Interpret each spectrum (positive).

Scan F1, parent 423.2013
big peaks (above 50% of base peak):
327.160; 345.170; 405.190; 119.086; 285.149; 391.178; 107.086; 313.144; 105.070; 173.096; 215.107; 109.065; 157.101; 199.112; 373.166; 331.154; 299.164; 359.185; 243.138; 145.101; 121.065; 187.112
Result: C22H31O8+; most likely C22H30O8 as [M+H]+. No structure assigned. Estimated probability 0.91. Eluted at 7.7 min.
Peak assignments: 105.070: C8H9+; 107.086: C8H11+; 109.065: C7H9O+; 119.086: C9H11+; 121.065: C8H9O+; 145.101: C11H13+; 157.101: C12H13+; 173.096: C12H13O+; 187.112: C13H15O+; 199.112: C14H15O+; 215.107: C14H15O2+; 243.138: C16H19O2+ (loss of C6H12O6); 285.149: C18H21O3+ (loss of C4H10O5); 299.164: C19H23O3+ (loss of C3H8O5); 313.144: C19H21O4+ (loss of C3H10O4); 327.160: C20H23O4+ (loss of C2H8O4); 331.154: C19H23O5+ (loss of C3H8O3); 345.170: C20H25O5+ (loss of C2H6O3); 359.185: C21H27O5+ (loss of CH2O2 + H2O); 405.190: C22H29O7+ (loss of H2O)

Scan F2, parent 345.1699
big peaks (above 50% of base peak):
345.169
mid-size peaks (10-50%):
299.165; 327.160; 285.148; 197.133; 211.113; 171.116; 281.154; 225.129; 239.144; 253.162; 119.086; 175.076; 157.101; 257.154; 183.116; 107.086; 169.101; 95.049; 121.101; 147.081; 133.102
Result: Composition C20H25O5+; not identified further. Estimated probability 1.00. Eluted at 7.7 min.
Peak assignments: 95.049: C6H7O+; 107.086: C8H11+; 119.086: C9H11+; 121.101: C9H13+; 133.102: C10H13+; 147.081: C10H11O+ (loss of C10H14O4); 157.101: C12H13+ (loss of C8H12O5); 169.101: C13H13+ (loss of C7H12O5); 171.116: C13H15+ (loss of C7H10O5); 175.076: C11H11O2+ (loss of C9H14O3); 183.116: C14H15+ (loss of C6H10O5); 197.133: C15H17+ (loss of C5H8O5); 239.144: C17H19O+ (loss of C3H6O4); 257.154: C17H21O2+ (loss of C3H4O3); 281.154: C19H21O2+ (loss of CH2O2 + H2O); 285.148: C18H21O3+ (loss of C2H4O2); 299.165: C19H23O3+ (loss of CH2O2); 327.160: C20H23O4+ (loss of H2O); 345.169: precursor

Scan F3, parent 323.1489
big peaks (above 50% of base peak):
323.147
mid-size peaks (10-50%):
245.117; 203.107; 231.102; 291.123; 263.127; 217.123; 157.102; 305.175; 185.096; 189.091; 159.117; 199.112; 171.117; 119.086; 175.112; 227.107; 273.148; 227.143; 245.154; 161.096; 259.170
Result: No confident match or formula. Eluted at 7.7 min.

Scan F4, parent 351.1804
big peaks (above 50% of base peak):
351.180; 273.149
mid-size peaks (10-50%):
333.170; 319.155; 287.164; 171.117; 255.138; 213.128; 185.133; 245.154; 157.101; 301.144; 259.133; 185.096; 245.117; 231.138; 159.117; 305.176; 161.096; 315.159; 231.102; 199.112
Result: C19H27O6+; most likely C19H26O6 as [M+H]+. No structure assigned. Estimated probability 0.87. Eluted at 7.8 min.
Peak assignments: 157.101: C12H13+ (loss of C7H14O6); 159.117: C12H15+ (loss of C7H12O6); 161.096: C11H13O+ (loss of C8H14O5); 171.117: C13H15+ (loss of C6H12O6); 185.096: C13H13O+ (loss of C6H14O5); 185.133: C14H17+ (loss of C5H10O6); 199.112: C14H15O+ (loss of C5H12O5); 213.128: C15H17O+ (loss of C4H10O5); 231.102: C14H15O3+ (loss of C5H12O3); 231.138: C15H19O2+ (loss of C4H8O4); 245.117: C15H17O3+ (loss of C4H10O3); 245.154: C16H21O2+ (loss of C3H6O4); 255.138: C17H19O2+ (loss of C2H8O4); 259.133: C16H19O3+ (loss of C3H8O3); 273.149: C17H21O3+ (loss of C2H6O3); 287.164: C18H23O3+ (loss of CH2O2 + H2O); 301.144: C18H21O4+ (loss of CH6O2); 305.176: C18H25O4+ (loss of CH2O2); 315.159: C19H23O4+ (loss of 2 H2O); 319.155: C18H23O5+ (loss of CH4O); 333.170: C19H25O5+ (loss of H2O); 351.180: precursor

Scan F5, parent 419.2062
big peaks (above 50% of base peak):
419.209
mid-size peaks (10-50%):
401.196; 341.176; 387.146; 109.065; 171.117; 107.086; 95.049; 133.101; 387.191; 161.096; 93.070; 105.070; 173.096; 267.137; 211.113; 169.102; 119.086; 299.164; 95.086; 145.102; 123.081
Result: Composition C23H31O7+; not identified further. Estimated probability 0.98. Eluted at 7.8 min.
Peak assignments: 93.070: C7H9+; 95.049: C6H7O+; 95.086: C7H11+; 105.070: C8H9+; 107.086: C8H11+; 109.065: C7H9O+; 119.086: C9H11+; 123.081: C8H11O+; 133.101: C10H13+; 145.102: C11H13+; 161.096: C11H13O+; 169.102: C13H13+; 171.117: C13H15+; 173.096: C12H13O+; 211.113: C15H15O+; 267.137: C18H19O2+ (loss of C5H12O5); 299.164: C19H23O3+ (loss of C4H8O4); 341.176: C21H25O4+ (loss of C2H6O3); 401.196: C23H29O6+ (loss of H2O); 419.209: precursor

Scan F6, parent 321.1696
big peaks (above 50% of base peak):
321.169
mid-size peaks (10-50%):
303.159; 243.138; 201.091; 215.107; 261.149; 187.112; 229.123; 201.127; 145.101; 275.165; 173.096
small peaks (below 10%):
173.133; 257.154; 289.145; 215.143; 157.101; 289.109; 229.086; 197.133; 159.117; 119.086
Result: C18H25O5+; most likely C18H24O5 as [M+H]+. No structure assigned. Estimated probability 0.86. Eluted at 7.8 min.
Peak assignments: 119.086: C9H11+; 145.101: C11H13+ (loss of C7H12O5); 157.101: C12H13+ (loss of C6H12O5); 159.117: C12H15+ (loss of C6H10O5); 173.096: C12H13O+ (loss of C6H12O4); 173.133: C13H17+ (loss of C5H8O5); 187.112: C13H15O+ (loss of C5H10O4); 197.133: C15H17+ (loss of C3H8O5); 201.091: C13H13O2+ (loss of C5H12O3); 201.127: C14H17O+ (loss of C4H8O4); 215.107: C14H15O2+ (loss of C4H10O3); 215.143: C15H19O+ (loss of C3H6O4); 229.123: C15H17O2+ (loss of C3H8O3); 243.138: C16H19O2+ (loss of C2H6O3); 257.154: C17H21O2+ (loss of CH2O2 + H2O); 261.149: C16H21O3+ (loss of C2H4O2); 275.165: C17H23O3+ (loss of CH2O2); 289.145: C17H21O4+ (loss of CH4O); 303.159: C18H23O4+ (loss of H2O); 321.169: precursor

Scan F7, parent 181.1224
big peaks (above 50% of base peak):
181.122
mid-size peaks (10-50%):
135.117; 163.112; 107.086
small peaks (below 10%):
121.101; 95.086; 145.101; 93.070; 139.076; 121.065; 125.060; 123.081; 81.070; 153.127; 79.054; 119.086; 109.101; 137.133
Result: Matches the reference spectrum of Dihydroactinidiolide. Formula C11H16O2, ion [M+H]+, structure CC1(C)CCCC2(C)OC(=O)C=C12. A positional isomer or stereoisomer could give the same spectrum. Class: Organoheterocyclic compounds / Benzofurans. Eluted at 7.9 min.
Peak assignments: 79.054: C6H7+ (loss of C5H10O2); 81.070: C6H9+ (loss of C5H8O2); 93.070: C7H9+ (loss of C4H8O2); 95.086: C7H11+ (loss of C4H6O2); 107.086: C8H11+ (loss of C3H6O2); 109.101: C8H13+ (loss of C3H4O2); 119.086: C9H11+ (loss of C2H6O2); 121.065: C8H9O+ (loss of C3H8O); 121.101: C9H13+ (loss of C2H4O2); 123.081: C8H11O+ (loss of C3H6O); 125.060: C7H9O2+ (loss of C4H8); 135.117: C10H15+ (loss of CH2O2); 137.133: C10H17+ (loss of CO2); 139.076: C8H11O2+ (loss of C3H6); 145.101: C11H13+ (loss of 2 H2O); 153.127: C10H17O+ (loss of CO); 163.112: C11H15O+ (loss of H2O); 181.122: precursor

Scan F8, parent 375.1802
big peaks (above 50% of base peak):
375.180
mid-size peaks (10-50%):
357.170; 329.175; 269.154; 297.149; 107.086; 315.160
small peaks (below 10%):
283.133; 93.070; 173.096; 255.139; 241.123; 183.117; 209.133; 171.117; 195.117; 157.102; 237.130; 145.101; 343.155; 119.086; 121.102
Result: Composition C21H27O6+; not identified further. Estimated probability 1.00. Eluted at 7.9 min.
Peak assignments: 93.070: C7H9+; 107.086: C8H11+; 119.086: C9H11+; 121.102: C9H13+; 145.101: C11H13+; 157.102: C12H13+; 171.117: C13H15+; 173.096: C12H13O+; 183.117: C14H15+ (loss of C7H12O6); 195.117: C15H15+ (loss of C6H12O6); 209.133: C16H17+ (loss of C5H10O6); 241.123: C16H17O2+ (loss of C5H10O4); 255.139: C17H19O2+ (loss of C4H8O4); 269.154: C18H21O2+ (loss of C3H6O4); 283.133: C18H19O3+ (loss of C3H8O3); 297.149: C19H21O3+ (loss of C2H6O3); 315.160: C19H23O4+ (loss of C2H4O2); 329.175: C20H25O4+ (loss of CH2O2); 343.155: C20H23O5+ (loss of CH4O); 357.170: C21H25O5+ (loss of H2O); 375.180: precursor

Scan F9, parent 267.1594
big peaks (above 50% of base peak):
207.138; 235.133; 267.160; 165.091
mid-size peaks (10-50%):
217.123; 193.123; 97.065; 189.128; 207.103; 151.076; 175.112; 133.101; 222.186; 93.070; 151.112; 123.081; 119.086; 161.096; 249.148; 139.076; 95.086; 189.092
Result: Composition C15H23O4+; not identified further. Estimated probability 1.00. Eluted at 7.9 min.
Peak assignments: 93.070: C7H9+ (loss of C8H14O4); 95.086: C7H11+ (loss of C8H12O4); 97.065: C6H9O+ (loss of C9H14O3); 119.086: C9H11+ (loss of C6H12O4); 123.081: C8H11O+ (loss of C7H12O3); 133.101: C10H13+ (loss of C5H10O4); 139.076: C8H11O2+ (loss of C7H12O2); 151.076: C9H11O2+ (loss of C6H12O2); 151.112: C10H15O+ (loss of C5H8O3); 161.096: C11H13O+ (loss of C4H10O3); 165.091: C10H13O2+ (loss of C5H10O2); 175.112: C12H15O+ (loss of C3H8O3); 189.092: C12H13O2+ (loss of C3H10O2); 189.128: C13H17O+ (loss of C2H6O3); 193.123: C12H17O2+ (loss of C3H6O2); 207.138: C13H19O2+ (loss of C2H4O2); 217.123: C14H17O2+ (loss of CH6O2); 235.133: C14H19O3+ (loss of CH4O); 249.148: C15H21O3+ (loss of H2O); 267.160: precursor

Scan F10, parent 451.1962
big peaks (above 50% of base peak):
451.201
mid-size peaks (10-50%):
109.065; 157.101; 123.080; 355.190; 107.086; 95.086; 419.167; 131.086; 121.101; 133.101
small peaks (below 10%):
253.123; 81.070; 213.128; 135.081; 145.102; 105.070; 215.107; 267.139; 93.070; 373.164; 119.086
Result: No confident match or formula. Eluted at 7.9 min.

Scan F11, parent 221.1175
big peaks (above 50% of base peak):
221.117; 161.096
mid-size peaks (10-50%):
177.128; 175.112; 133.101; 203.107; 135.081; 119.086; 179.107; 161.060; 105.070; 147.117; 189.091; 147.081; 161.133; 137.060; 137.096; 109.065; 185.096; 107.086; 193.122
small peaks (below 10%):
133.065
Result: C13H17O3+; most likely C13H16O3 as [M+H]+. No structure assigned. Estimated probability 0.86. Eluted at 7.9 min.
Peak assignments: 105.070: C8H9+ (loss of C5H8O3); 107.086: C8H11+ (loss of C5H6O3); 109.065: C7H9O+ (loss of C6H8O2); 119.086: C9H11+ (loss of C4H6O3); 133.065: C9H9O+ (loss of C4H8O2); 133.101: C10H13+ (loss of C3H4O3); 135.081: C9H11O+ (loss of C4H6O2); 137.060: C8H9O2+ (loss of C5H8O); 137.096: C9H13O+ (loss of C4H4O2); 147.081: C10H11O+ (loss of C3H6O2); 147.117: C11H15+ (loss of C2H2O3); 161.060: C10H9O2+ (loss of C3H8O); 161.096: C11H13O+ (loss of C2H4O2); 175.112: C12H15O+ (loss of CH2O2); 177.128: C12H17O+ (loss of CO2); 179.107: C11H15O2+ (loss of C2H2O); 185.096: C13H13O+ (loss of 2 H2O); 189.091: C12H13O2+ (loss of CH4O); 193.122: C12H17O2+ (loss of CO); 203.107: C13H15O2+ (loss of H2O); 221.117: precursor
Possible structures for C13H16O3 [M+H]+ (probability): CC(=O)C=CC12OC1(C)C=CC(=O)C2(C)C, p=0.10; something else, p=0.90

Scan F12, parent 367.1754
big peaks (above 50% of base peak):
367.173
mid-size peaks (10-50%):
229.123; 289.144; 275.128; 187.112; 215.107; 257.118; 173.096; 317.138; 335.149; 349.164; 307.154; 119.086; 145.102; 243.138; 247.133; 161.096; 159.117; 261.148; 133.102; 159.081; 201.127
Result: Unassigned. Eluted at 8.0 min.

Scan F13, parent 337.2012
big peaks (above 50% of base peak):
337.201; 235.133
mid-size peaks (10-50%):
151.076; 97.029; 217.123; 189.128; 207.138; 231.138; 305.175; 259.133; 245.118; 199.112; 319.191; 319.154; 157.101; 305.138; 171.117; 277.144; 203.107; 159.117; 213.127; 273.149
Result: Composition C19H29O5+; not identified further. Estimated probability 0.99. Eluted at 8.0 min.
Peak assignments: 97.029: C5H5O2+; 151.076: C9H11O2+ (loss of C10H18O3); 157.101: C12H13+ (loss of C7H16O5); 159.117: C12H15+ (loss of C7H14O5); 171.117: C13H15+ (loss of C6H14O5); 189.128: C13H17O+ (loss of C6H12O4); 203.107: C13H15O2+ (loss of C6H14O3); 207.138: C13H19O2+ (loss of C6H10O3); 217.123: C14H17O2+ (loss of C5H12O3); 231.138: C15H19O2+ (loss of C4H10O3); 235.133: C14H19O3+ (loss of C5H10O2); 259.133: C16H19O3+ (loss of C3H10O2); 273.149: C17H21O3+ (loss of C2H8O2); 277.144: C16H21O4+ (loss of C3H8O); 305.175: C18H25O4+ (loss of CH4O); 319.191: C19H27O4+ (loss of H2O); 337.201: precursor

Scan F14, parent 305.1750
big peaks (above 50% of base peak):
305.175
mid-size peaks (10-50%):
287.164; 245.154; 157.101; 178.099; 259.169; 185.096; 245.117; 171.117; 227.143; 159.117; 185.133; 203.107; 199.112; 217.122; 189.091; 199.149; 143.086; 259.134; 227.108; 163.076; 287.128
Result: Composition C18H25O4+; not identified further. Estimated probability 1.00. May be an in-source fragment of F13. Eluted at 8.0 min.
Peak assignments: 143.086: C11H11+ (loss of C7H14O4); 157.101: C12H13+ (loss of C6H12O4); 159.117: C12H15+ (loss of C6H10O4); 163.076: C10H11O2+ (loss of C8H14O2); 171.117: C13H15+ (loss of C5H10O4); 178.099: C11H14O2+•; 185.096: C13H13O+ (loss of C5H12O3); 185.133: C14H17+ (loss of C4H8O4); 189.091: C12H13O2+ (loss of C6H12O2); 199.112: C14H15O+ (loss of C4H10O3); 199.149: C15H19+ (loss of C3H6O4); 203.107: C13H15O2+ (loss of C5H10O2); 217.122: C14H17O2+ (loss of C4H8O2); 227.108: C15H15O2+ (loss of C3H10O2); 227.143: C16H19O+ (loss of C2H6O3); 245.117: C15H17O3+ (loss of C3H8O); 245.154: C16H21O2+ (loss of C2H4O2); 259.134: C16H19O3+ (loss of C2H6O); 259.169: C17H23O2+ (loss of CH2O2); 287.164: C18H23O3+ (loss of H2O); 305.175: precursor

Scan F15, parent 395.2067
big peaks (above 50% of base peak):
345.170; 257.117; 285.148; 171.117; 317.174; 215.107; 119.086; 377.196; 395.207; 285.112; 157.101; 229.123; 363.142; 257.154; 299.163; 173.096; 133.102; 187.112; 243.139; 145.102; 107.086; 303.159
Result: Composition C21H31O7+; not identified further. Estimated probability 0.91. Eluted at 8.1 min.
Peak assignments: 107.086: C8H11+; 119.086: C9H11+; 133.102: C10H13+; 145.102: C11H13+; 157.101: C12H13+; 171.117: C13H15+; 173.096: C12H13O+; 187.112: C13H15O+; 215.107: C14H15O2+ (loss of C7H16O5); 229.123: C15H17O2+ (loss of C6H14O5); 243.139: C16H19O2+ (loss of C5H12O5); 257.154: C17H21O2+ (loss of C4H10O5); 285.148: C18H21O3+ (loss of C3H10O4); 303.159: C18H23O4+ (loss of C3H8O3); 317.174: C19H25O4+ (loss of C2H6O3); 345.170: C20H25O5+ (loss of CH6O2); 377.196: C21H29O6+ (loss of H2O); 395.207: precursor

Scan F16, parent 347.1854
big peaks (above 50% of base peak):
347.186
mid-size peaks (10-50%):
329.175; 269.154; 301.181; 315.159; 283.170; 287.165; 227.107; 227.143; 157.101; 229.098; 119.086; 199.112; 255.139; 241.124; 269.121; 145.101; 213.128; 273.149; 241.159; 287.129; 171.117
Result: Composition C20H27O5+; not identified further. Estimated probability 1.00. Eluted at 8.1 min.
Peak assignments: 119.086: C9H11+; 145.101: C11H13+; 157.101: C12H13+ (loss of C8H14O5); 171.117: C13H15+ (loss of C7H12O5); 199.112: C14H15O+ (loss of C6H12O4); 213.128: C15H17O+ (loss of C5H10O4); 227.107: C15H15O2+ (loss of C5H12O3); 227.143: C16H19O+ (loss of C4H8O4); 241.124: C16H17O2+ (loss of C4H10O3); 241.159: C17H21O+ (loss of C3H6O4); 255.139: C17H19O2+ (loss of C3H8O3); 269.154: C18H21O2+ (loss of C2H6O3); 273.149: C17H21O3+ (loss of C3H6O2); 283.170: C19H23O2+ (loss of CH2O2 + H2O); 287.129: C17H19O4+ (loss of C3H8O); 287.165: C18H23O3+ (loss of C2H4O2); 301.181: C19H25O3+ (loss of CH2O2); 315.159: C19H23O4+ (loss of CH4O); 329.175: C20H25O4+ (loss of H2O); 347.186: precursor

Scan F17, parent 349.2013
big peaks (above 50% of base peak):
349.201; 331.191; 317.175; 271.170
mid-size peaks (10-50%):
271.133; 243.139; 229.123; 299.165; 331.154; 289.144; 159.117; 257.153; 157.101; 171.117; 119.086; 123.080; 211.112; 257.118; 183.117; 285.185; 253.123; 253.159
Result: Composition C20H29O5+; not identified further. Estimated probability 1.00. Eluted at 8.1 min.
Peak assignments: 119.086: C9H11+; 123.080: C8H11O+; 157.101: C12H13+ (loss of C8H16O5); 159.117: C12H15+ (loss of C8H14O5); 171.117: C13H15+ (loss of C7H14O5); 183.117: C14H15+ (loss of C6H14O5); 229.123: C15H17O2+ (loss of C5H12O3); 243.139: C16H19O2+ (loss of C4H10O3); 253.123: C17H17O2+ (loss of C3H12O3); 253.159: C18H21O+ (loss of C2H8O4); 257.153: C17H21O2+ (loss of C3H8O3); 271.133: C17H19O3+ (loss of C3H10O2); 271.170: C18H23O2+ (loss of C2H6O3); 285.185: C19H25O2+ (loss of CH2O2 + H2O); 289.144: C17H21O4+ (loss of C3H8O); 299.165: C19H23O3+ (loss of CH6O2); 317.175: C19H25O4+ (loss of CH4O); 331.191: C20H27O4+ (loss of H2O); 349.201: precursor

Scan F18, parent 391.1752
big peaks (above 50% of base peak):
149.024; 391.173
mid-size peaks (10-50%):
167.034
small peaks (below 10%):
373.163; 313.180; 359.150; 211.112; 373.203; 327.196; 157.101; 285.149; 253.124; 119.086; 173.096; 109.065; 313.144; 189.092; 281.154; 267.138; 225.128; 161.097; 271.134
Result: Unknown. Eluted at 8.1 min.

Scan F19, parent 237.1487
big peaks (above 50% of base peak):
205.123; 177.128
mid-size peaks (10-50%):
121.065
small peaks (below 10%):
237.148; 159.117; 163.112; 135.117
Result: Composition C14H21O3+; not identified further. Estimated probability 1.00. Eluted at 8.1 min.
Peak assignments: 121.065: C8H9O+ (loss of C6H12O2); 135.117: C10H15+ (loss of C4H6O3); 159.117: C12H15+ (loss of C2H6O3); 163.112: C11H15O+ (loss of C3H6O2); 177.128: C12H17O+ (loss of C2H4O2); 205.123: C13H17O2+ (loss of CH4O); 237.148: precursor

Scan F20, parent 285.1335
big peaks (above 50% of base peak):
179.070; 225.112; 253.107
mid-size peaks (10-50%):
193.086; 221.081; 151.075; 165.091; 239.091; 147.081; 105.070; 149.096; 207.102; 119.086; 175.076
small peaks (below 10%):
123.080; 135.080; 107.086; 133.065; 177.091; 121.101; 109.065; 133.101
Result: C14H21O6+; most likely C14H20O6 as [M+H]+. No structure assigned. Estimated probability 0.99. Eluted at 8.2 min.
Peak assignments: 105.070: C8H9+ (loss of C6H12O6); 107.086: C8H11+ (loss of C6H10O6); 109.065: C7H9O+ (loss of C7H12O5); 119.086: C9H11+ (loss of C5H10O6); 121.101: C9H13+ (loss of C5H8O6); 123.080: C8H11O+ (loss of C6H10O5); 133.065: C9H9O+ (loss of C5H12O5); 133.101: C10H13+ (loss of C4H8O6); 135.080: C9H11O+ (loss of C5H10O5); 147.081: C10H11O+ (loss of C4H10O5); 149.096: C10H13O+ (loss of C4H8O5); 151.075: C9H11O2+ (loss of C5H10O4); 165.091: C10H13O2+ (loss of C4H8O4); 175.076: C11H11O2+ (loss of C3H10O4); 177.091: C11H13O2+ (loss of C3H8O4); 179.070: C10H11O3+ (loss of C4H10O3); 193.086: C11H13O3+ (loss of C3H8O3); 207.102: C12H15O3+ (loss of C2H6O3); 221.081: C12H13O4+ (loss of C2H8O2); 225.112: C12H17O4+ (loss of C2H4O2); 239.091: C12H15O5+ (loss of C2H6O); 253.107: C13H17O5+ (loss of CH4O)

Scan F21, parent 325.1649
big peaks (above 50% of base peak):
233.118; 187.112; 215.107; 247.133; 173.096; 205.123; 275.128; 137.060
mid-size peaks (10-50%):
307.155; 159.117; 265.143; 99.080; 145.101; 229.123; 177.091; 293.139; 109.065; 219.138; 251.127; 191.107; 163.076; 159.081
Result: C17H25O6+; most likely C17H24O6 as [M+H]+. No structure assigned. Estimated probability 0.88. Eluted at 8.2 min.
Peak assignments: 99.080: C6H11O+; 109.065: C7H9O+; 137.060: C8H9O2+ (loss of C9H16O4); 145.101: C11H13+ (loss of C6H12O6); 159.081: C11H11O+ (loss of C6H14O5); 159.117: C12H15+ (loss of C5H10O6); 163.076: C10H11O2+ (loss of C7H14O4); 173.096: C12H13O+ (loss of C5H12O5); 177.091: C11H13O2+ (loss of C6H12O4); 187.112: C13H15O+ (loss of C4H10O5); 191.107: C12H15O2+ (loss of C5H10O4); 205.123: C13H17O2+ (loss of C4H8O4); 215.107: C14H15O2+ (loss of C3H10O4); 219.138: C14H19O2+ (loss of C3H6O4); 229.123: C15H17O2+ (loss of C2H8O4); 233.118: C14H17O3+ (loss of C3H8O3); 247.133: C15H19O3+ (loss of C2H6O3); 251.127: C14H19O4+ (loss of C3H6O2); 275.128: C16H19O4+ (loss of CH6O2); 293.139: C16H21O5+ (loss of CH4O); 307.155: C17H23O5+ (loss of H2O)

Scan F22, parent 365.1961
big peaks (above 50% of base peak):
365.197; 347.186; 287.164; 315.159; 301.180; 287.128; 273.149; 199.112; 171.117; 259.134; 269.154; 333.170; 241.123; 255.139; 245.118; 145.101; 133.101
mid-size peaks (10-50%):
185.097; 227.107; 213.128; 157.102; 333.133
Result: C20H29O6+; most likely C20H28O6 as [M+H]+. No structure assigned. Estimated probability 0.89. Eluted at 8.2 min.
Peak assignments: 133.101: C10H13+; 145.101: C11H13+; 157.102: C12H13+; 171.117: C13H15+ (loss of C7H14O6); 185.097: C13H13O+ (loss of C7H16O5); 199.112: C14H15O+ (loss of C6H14O5); 213.128: C15H17O+ (loss of C5H12O5); 245.118: C15H17O3+ (loss of C5H12O3); 255.139: C17H19O2+ (loss of C3H10O4); 259.134: C16H19O3+ (loss of C4H10O3); 269.154: C18H21O2+ (loss of C2H8O4); 273.149: C17H21O3+ (loss of C3H8O3); 287.128: C17H19O4+ (loss of C3H10O2); 287.164: C18H23O3+ (loss of C2H6O3); 301.180: C19H25O3+ (loss of CH2O2 + H2O); 315.159: C19H23O4+ (loss of CH6O2); 333.170: C19H25O5+ (loss of CH4O); 347.186: C20H27O5+ (loss of H2O); 365.197: precursor

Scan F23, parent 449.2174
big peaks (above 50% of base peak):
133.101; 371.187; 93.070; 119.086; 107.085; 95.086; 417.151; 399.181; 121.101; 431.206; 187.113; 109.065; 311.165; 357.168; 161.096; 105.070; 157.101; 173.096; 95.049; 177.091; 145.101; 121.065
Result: C24H33O8+; most likely C24H32O8 as [M+H]+. No structure assigned. Estimated probability 0.83. Eluted at 8.2 min.
Peak assignments: 93.070: C7H9+; 95.049: C6H7O+; 95.086: C7H11+; 105.070: C8H9+; 107.085: C8H11+; 109.065: C7H9O+; 119.086: C9H11+; 121.065: C8H9O+; 121.101: C9H13+; 133.101: C10H13+; 145.101: C11H13+; 157.101: C12H13+; 161.096: C11H13O+; 173.096: C12H13O+; 177.091: C11H13O2+; 187.113: C13H15O+; 311.165: C20H23O3+ (loss of C4H10O5); 371.187: C22H27O5+ (loss of C2H6O3); 399.181: C23H27O6+ (loss of CH6O2); 431.206: C24H31O7+ (loss of H2O)

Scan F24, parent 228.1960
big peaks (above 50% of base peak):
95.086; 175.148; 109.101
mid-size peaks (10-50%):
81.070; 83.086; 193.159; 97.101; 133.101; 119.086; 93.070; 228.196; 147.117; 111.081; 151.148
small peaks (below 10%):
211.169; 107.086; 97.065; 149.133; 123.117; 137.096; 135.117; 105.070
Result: Composition C13H26NO2+; not identified further. Estimated probability 1.00. Eluted at 8.2 min.
Peak assignments: 81.070: C6H9+ (loss of C7H17NO2); 83.086: C6H11+ (loss of C7H15NO2); 93.070: C7H9+ (loss of C6H17NO2); 95.086: C7H11+ (loss of C6H15NO2); 97.065: C6H9O+ (loss of C7H17NO); 97.101: C7H13+ (loss of C6H13NO2); 105.070: C8H9+ (loss of C5H17NO2); 107.086: C8H11+ (loss of C5H15NO2); 109.101: C8H13+ (loss of C5H13NO2); 111.081: C7H11O+ (loss of C6H15NO); 119.086: C9H11+ (loss of C4H15NO2); 123.117: C9H15+ (loss of C4H11NO2); 133.101: C10H13+ (loss of C3H13NO2); 135.117: C10H15+ (loss of C3H11NO2); 147.117: C11H15+ (loss of C2H11NO2); 149.133: C11H17+ (loss of C2H9NO2); 151.148: C11H19+ (loss of C2H7NO2); 175.148: C13H19+ (loss of 2 H2O + NH3); 193.159: C13H21O+ (loss of H2O + NH3); 211.169: C13H23O2+ (loss of NH3); 228.196: precursor

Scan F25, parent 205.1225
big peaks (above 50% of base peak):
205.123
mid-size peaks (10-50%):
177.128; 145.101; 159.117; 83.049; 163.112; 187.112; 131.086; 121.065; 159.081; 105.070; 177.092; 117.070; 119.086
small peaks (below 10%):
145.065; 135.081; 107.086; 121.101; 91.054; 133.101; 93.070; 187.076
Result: Composition C13H17O2+; not identified further. Estimated probability 1.00. Eluted at 8.3 min.
Peak assignments: 83.049: C5H7O+ (loss of C8H10O); 91.054: C7H7+ (loss of C6H10O2); 93.070: C7H9+ (loss of C6H8O2); 105.070: C8H9+ (loss of C5H8O2); 107.086: C8H11+ (loss of C5H6O2); 117.070: C9H9+ (loss of C4H8O2); 119.086: C9H11+ (loss of C4H6O2); 121.065: C8H9O+ (loss of C5H8O); 121.101: C9H13+ (loss of C4H4O2); 131.086: C10H11+ (loss of C3H6O2); 133.101: C10H13+ (loss of C3H4O2); 135.081: C9H11O+ (loss of C4H6O); 145.065: C10H9O+ (loss of C3H8O); 145.101: C11H13+ (loss of C2H4O2); 159.081: C11H11O+ (loss of C2H6O); 159.117: C12H15+ (loss of CH2O2); 163.112: C11H15O+ (loss of C2H2O); 177.092: C11H13O2+ (loss of C2H4); 177.128: C12H17O+ (loss of CO); 187.112: C13H15O+ (loss of H2O); 205.123: precursor

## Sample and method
Source given for the study: environmental samples
Mass spectrometer: Q Exactive
Preparation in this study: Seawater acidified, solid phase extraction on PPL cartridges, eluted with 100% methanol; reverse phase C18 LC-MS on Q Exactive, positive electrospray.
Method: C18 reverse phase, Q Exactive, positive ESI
Extract: solid phase extraction (PPL), methanol
Material: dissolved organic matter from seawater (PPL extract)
Project: Lab ETNP 2017 and 2018
Repository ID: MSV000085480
